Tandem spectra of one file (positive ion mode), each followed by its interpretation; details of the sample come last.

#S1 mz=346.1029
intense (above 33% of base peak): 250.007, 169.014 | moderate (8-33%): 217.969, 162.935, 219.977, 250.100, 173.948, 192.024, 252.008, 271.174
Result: clopamide, CC1CCCC(C)N1NC(=O)c1ccc(Cl)c(S(N)(=O)=O)c1; C14H20ClN3O3S, [M+H]+. No standard was run. Eluted at 208 s.
Possible structures for C14H20ClN3O3S [M+H]+ (probability): 100% clopamide, CC1CCCC(C)N1NC(=O)c1ccc(Cl)c(S(N)(=O)=O)c1; 0% other
Annotated peaks: 162.935 = C3ClN2O2S+ (loss of C11H21NO); 169.014 = C7H6ClN2O+ (loss of C7H15NO2S); 192.024 = C7H11ClNOS+ (loss of C7H10N2O2); 217.969 = C7H5ClNO3S+ (piece *C(=O)c1ccc(Cl)c(S(N)(=O)=O)c1)

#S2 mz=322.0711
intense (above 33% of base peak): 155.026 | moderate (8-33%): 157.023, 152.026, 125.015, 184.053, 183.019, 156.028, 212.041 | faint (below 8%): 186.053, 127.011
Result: Clopidogrel, COC(=O)C(c1ccccc1Cl)N1CCc2sccc2C1; C16H16ClNO2S, [M+H]+. No standard was run. Class: Carboxylic acids and derivatives. Eluted at 287 s.
Possible structures for C16H16ClNO2S [M+H]+ (probability): 96% Clopidogrel, COC(=O)C(c1ccccc1Cl)N1CCc2sccc2C1; 4% other
Annotated peaks: 125.015 = C7H6Cl+ chlorobenzyl; 152.026 = C8H7ClN+ (loss of C8H10O2S); 155.026 = C8H8ClO+ (loss of C8H9NOS); 183.019 = C9H8ClO2+ (piece *C(C(=O)OC)c1ccccc1Cl); 184.053 = C9H11ClNO+ (loss of C7H6OS); 186.053 = C11H8NO2+ (loss of C5H9ClS)

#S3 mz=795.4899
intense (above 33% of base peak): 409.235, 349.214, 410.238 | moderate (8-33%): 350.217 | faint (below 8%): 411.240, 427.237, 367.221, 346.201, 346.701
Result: Ion formula C48H68NaO8+; adduct and structure open. Eluted at 339 s.
Possible structures for C24H34O4 [2M+Na]+ (probability): 30% Medroxyprogesterone acetate, CC(=O)OC1(C(C)=O)CCC2C3CC(C)C4=CC(=O)CCC4(C)C3CCC21C; 12% CC(=O)OC1(C(C)=O)CCC2C3CC(C)C4CC(=O)C5CC5C4C3CCC21C; 12% CC(=O)OC1(C(C)=O)CCC2C3CCC4=CC(=O)CC(C)C4(C)C3CCC21C; 8% CCC1(C)CC23CCC4C5=CC(=O)OC5(OC(C)=O)CCC4(C)C2CCC1C3; 3% Vespertilin acetate, CC(=O)OC1CCC2(C)C(=CCC3C2CCC2(C)C3CC3OC(=O)C(C)C32)C1; 35% other
Annotated peaks: 367.221 = C22H32NaO3+

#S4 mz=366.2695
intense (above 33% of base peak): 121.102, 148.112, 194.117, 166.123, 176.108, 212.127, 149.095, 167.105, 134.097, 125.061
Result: Ion formula C21H36NO4+; adduct and structure open. Eluted at 400 s.
Annotated peaks: 121.102 = C9H13+; 134.097 = C9H12N+; 148.112 = C10H14N+; 149.095 = C10H13O+; 166.123 = C10H16NO+; 167.105 = C10H15O2+ (loss of C11H21NO2); 176.108 = C11H14NO+ (loss of C10H22O3); 194.117 = C11H16NO2+ (loss of C10H20O2); 212.127 = C11H18NO3+ (loss of C10H18O)

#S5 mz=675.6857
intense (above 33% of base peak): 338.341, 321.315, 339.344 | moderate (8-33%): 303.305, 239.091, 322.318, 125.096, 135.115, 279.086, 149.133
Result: Ion formula C44H87N2O2+; adduct and structure open. Eluted at 493 s.
Annotated peaks: 125.096 = C8H13O+; 135.115 = C10H15+; 149.133 = C11H17+; 303.305 = C22H39+; 321.315 = C22H41O+; 338.341 = C22H44NO+

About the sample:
Instrument: maXis
Preparation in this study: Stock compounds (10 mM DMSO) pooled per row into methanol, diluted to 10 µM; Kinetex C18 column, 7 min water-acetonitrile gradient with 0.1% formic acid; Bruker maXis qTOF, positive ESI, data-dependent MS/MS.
Dose: 10 µM
Extract: methanol
Run type: standard
Data set: NIH Pharmacologically Active Library
Accession: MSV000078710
